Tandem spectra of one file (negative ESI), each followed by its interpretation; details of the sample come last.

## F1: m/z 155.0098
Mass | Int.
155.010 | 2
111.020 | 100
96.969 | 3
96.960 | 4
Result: C5H3N2O4-; most likely C5H4N2O4 as [M-H]-. No structure assigned. (p = 0.98).
Chance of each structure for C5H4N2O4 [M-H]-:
- Orotic acid, O=C(O)c1cc(O)nc(O)n1: 0.14
- 2,4-dihydroxypyrimidine-5-carboxylic acid, O=C(O)c1c[nH]c(=O)[nH]c1=O: 0.03
- none of these: 0.83
Annotated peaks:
- 155.010 precursor
- 111.020 C4H3N2O2-

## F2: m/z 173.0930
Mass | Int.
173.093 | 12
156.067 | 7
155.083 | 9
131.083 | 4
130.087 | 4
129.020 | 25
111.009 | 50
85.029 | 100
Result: C7H13N2O3-; most likely C7H14N2O3 as [M-H]-. No structure assigned. (p = 0.99).
Annotated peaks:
- 173.093 precursor
- 156.067 C7H10NO3-
- 155.083 C7H11N2O2-
- 131.083 C5H11N2O2-
- 130.087 C6H12NO2-
- 85.029 C4H5O2-

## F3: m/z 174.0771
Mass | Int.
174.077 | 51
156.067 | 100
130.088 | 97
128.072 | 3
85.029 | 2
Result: Composition C7H12NO4-; not identified further. Class: Carboxylic acids and derivatives. (p = 1.00).
Annotated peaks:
- 174.077 precursor
- 156.067 C7H10NO3-
- 130.088 C6H12NO2-

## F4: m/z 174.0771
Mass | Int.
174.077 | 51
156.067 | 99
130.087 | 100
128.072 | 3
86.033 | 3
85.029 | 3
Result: Composition C7H12NO4-; not identified further. (p = 1.00).
Annotated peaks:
- 174.077 precursor
- 156.067 C7H10NO3-
- 130.087 C6H12NO2-

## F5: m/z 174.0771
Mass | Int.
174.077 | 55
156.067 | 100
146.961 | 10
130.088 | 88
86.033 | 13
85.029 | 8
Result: Composition C7H12NO4-; not identified further. (p = 1.00).
Annotated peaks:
- 174.077 precursor
- 156.067 C7H10NO3-
- 130.088 C6H12NO2-
- 85.029 C4H5O2-

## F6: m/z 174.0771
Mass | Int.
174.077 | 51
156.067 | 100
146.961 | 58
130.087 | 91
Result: C7H12NO4-; most likely C7H13NO4 as [M-H]-. No structure assigned. (p = 0.97).
Chance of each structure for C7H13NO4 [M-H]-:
- 2-aminoheptanedioic acid, NC(CCCCC(=O)O)C(=O)O: 0.19
- 2-amino-3-methylhexanedioic acid, CC(CCC(=O)O)C(N)C(=O)O: 0.06
- 2-(dimethylamino)pentanedioic acid, CN(C)C(CCC(=O)O)C(=O)O: 0.04
- none of these: 0.71
Annotated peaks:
- 174.077 precursor
- 156.067 C7H10NO3-
- 130.087 C6H12NO2-

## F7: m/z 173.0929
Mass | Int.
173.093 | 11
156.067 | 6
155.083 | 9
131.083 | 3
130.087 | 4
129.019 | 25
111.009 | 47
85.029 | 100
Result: C7H13N2O3-; most likely C7H14N2O3 as [M-H]-. No structure assigned. Class: Carboxylic acids and derivatives. (p = 0.99).
Annotated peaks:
- 173.093 precursor
- 156.067 C7H10NO3-
- 155.083 C7H11N2O2-
- 130.087 C6H12NO2-
- 85.029 C4H5O2-

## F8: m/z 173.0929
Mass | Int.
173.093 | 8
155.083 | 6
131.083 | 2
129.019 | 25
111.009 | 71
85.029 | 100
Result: C7H13N2O3-; most likely C7H14N2O3 as [M-H]-. No structure assigned. (p = 0.99).
Annotated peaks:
- 173.093 precursor
- 155.083 C7H11N2O2-
- 85.029 C4H5O2-

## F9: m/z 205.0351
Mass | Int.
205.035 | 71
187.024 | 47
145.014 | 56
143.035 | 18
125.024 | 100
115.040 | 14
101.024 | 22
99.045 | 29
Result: Composition C7H9O7-; not identified further. (p = 1.00).
Annotated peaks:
- 205.035 precursor
- 187.024 C7H7O6-
- 145.014 C5H5O5-
- 143.035 C6H7O4-
- 125.024 C6H5O3-
- 115.040 C5H7O3-
- 101.024 C4H5O3-
- 99.045 C5H7O2-

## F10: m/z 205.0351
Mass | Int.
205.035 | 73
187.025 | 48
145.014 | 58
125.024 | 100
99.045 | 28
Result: Composition C7H9O7-; not identified further. (p = 1.00).
Annotated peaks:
- 205.035 precursor
- 187.025 C7H7O6-
- 145.014 C5H5O5-
- 125.024 C6H5O3-
- 99.045 C5H7O2-

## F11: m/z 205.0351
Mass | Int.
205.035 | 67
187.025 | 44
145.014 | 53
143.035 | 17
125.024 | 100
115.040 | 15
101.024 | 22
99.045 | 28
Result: Composition C7H9O7-; not identified further. (p = 1.00).
Annotated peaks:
- 205.035 precursor
- 187.025 C7H7O6-
- 145.014 C5H5O5-
- 143.035 C6H7O4-
- 125.024 C6H5O3-
- 115.040 C5H7O3-
- 101.024 C4H5O3-
- 99.045 C5H7O2-

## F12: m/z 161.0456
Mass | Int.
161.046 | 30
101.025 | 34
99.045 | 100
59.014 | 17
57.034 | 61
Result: Composition C6H9O5-; not identified further. (p = 1.00).
Annotated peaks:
- 161.046 precursor
- 101.025 C4H5O3-
- 99.045 C5H7O2-
- 59.014 C2H3O2-
- 57.034 C3H5O-

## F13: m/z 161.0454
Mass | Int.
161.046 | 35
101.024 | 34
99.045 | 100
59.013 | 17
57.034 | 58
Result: Composition C6H9O5-; not identified further. Class: Fatty Acyls. (p = 1.00).
Annotated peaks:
- 161.046 precursor
- 101.024 C4H5O3-
- 99.045 C5H7O2-
- 59.013 C2H3O2-
- 57.034 C3H5O-

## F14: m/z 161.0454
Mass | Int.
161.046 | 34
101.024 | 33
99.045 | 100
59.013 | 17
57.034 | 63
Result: Composition C6H9O5-; not identified further. (p = 1.00).
Annotated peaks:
- 161.046 precursor
- 101.024 C4H5O3-
- 99.045 C5H7O2-
- 59.013 C2H3O2-
- 57.034 C3H5O-

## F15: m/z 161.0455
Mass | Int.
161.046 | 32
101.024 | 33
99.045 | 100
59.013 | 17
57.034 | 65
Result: Composition C6H9O5-; not identified further. (p = 1.00).
Annotated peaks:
- 161.046 precursor
- 101.024 C4H5O3-
- 99.045 C5H7O2-
- 59.013 C2H3O2-
- 57.034 C3H5O-

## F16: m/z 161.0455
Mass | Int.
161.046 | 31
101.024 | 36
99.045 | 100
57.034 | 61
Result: Composition C6H9O5-; not identified further. (p = 1.00).
Annotated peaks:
- 161.046 precursor
- 101.024 C4H5O3-
- 99.045 C5H7O2-
- 57.034 C3H5O-

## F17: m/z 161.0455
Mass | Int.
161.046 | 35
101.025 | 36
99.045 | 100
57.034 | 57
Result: Composition C6H9O5-; not identified further. (p = 1.00).
Annotated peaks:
- 161.046 precursor
- 101.025 C4H5O3-
- 99.045 C5H7O2-
- 57.034 C3H5O-

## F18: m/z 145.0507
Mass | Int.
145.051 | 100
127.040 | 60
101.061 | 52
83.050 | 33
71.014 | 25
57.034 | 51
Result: Composition C6H9O4-; not identified further. (p = 1.00).
Annotated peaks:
- 145.051 precursor
- 127.040 C6H7O3-
- 101.061 C5H9O2-
- 83.050 C5H7O-
- 71.014 C3H3O2-
- 57.034 C3H5O-

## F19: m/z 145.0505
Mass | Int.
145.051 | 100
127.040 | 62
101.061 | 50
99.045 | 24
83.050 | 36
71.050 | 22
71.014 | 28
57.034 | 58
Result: Composition C6H9O4-; not identified further. (p = 1.00).
Annotated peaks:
- 145.051 precursor
- 127.040 C6H7O3-
- 101.061 C5H9O2-
- 99.045 C5H7O2-
- 83.050 C5H7O-
- 71.050 C4H7O-
- 71.014 C3H3O2-
- 57.034 C3H5O-

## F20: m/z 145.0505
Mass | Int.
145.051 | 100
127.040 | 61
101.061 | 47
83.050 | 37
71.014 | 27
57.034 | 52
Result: Composition C6H9O4-; not identified further. (p = 1.00).
Annotated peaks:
- 145.051 precursor
- 127.040 C6H7O3-
- 101.061 C5H9O2-
- 83.050 C5H7O-
- 71.014 C3H3O2-
- 57.034 C3H5O-

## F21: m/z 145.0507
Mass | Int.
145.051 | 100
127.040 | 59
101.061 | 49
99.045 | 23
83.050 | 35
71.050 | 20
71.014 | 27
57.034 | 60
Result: Composition C6H9O4-; not identified further. (p = 1.00).
Annotated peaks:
- 145.051 precursor
- 127.040 C6H7O3-
- 101.061 C5H9O2-
- 99.045 C5H7O2-
- 83.050 C5H7O-
- 71.050 C4H7O-
- 71.014 C3H3O2-
- 57.034 C3H5O-

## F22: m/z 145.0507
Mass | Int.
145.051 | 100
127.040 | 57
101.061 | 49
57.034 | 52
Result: Composition C6H9O4-; not identified further. (p = 0.99).
Annotated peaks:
- 145.051 precursor
- 127.040 C6H7O3-
- 101.061 C5H9O2-
- 57.034 C3H5O-

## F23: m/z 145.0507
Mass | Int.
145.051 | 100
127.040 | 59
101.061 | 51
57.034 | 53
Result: Composition C6H9O4-; not identified further. (p = 0.99).
Annotated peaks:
- 145.051 precursor
- 127.040 C6H7O3-
- 101.061 C5H9O2-
- 57.034 C3H5O-

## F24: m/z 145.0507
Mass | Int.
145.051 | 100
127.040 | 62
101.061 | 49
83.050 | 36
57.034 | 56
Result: Composition C6H9O4-; not identified further. (p = 1.00).
Annotated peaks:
- 145.051 precursor
- 127.040 C6H7O3-
- 101.061 C5H9O2-
- 83.050 C5H7O-
- 57.034 C3H5O-

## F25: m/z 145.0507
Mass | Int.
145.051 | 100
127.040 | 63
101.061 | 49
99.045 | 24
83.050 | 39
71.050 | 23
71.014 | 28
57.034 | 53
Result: Composition C6H9O4-; not identified further. (p = 1.00).
Annotated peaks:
- 145.051 precursor
- 127.040 C6H7O3-
- 101.061 C5H9O2-
- 99.045 C5H7O2-
- 83.050 C5H7O-
- 71.050 C4H7O-
- 71.014 C3H3O2-
- 57.034 C3H5O-
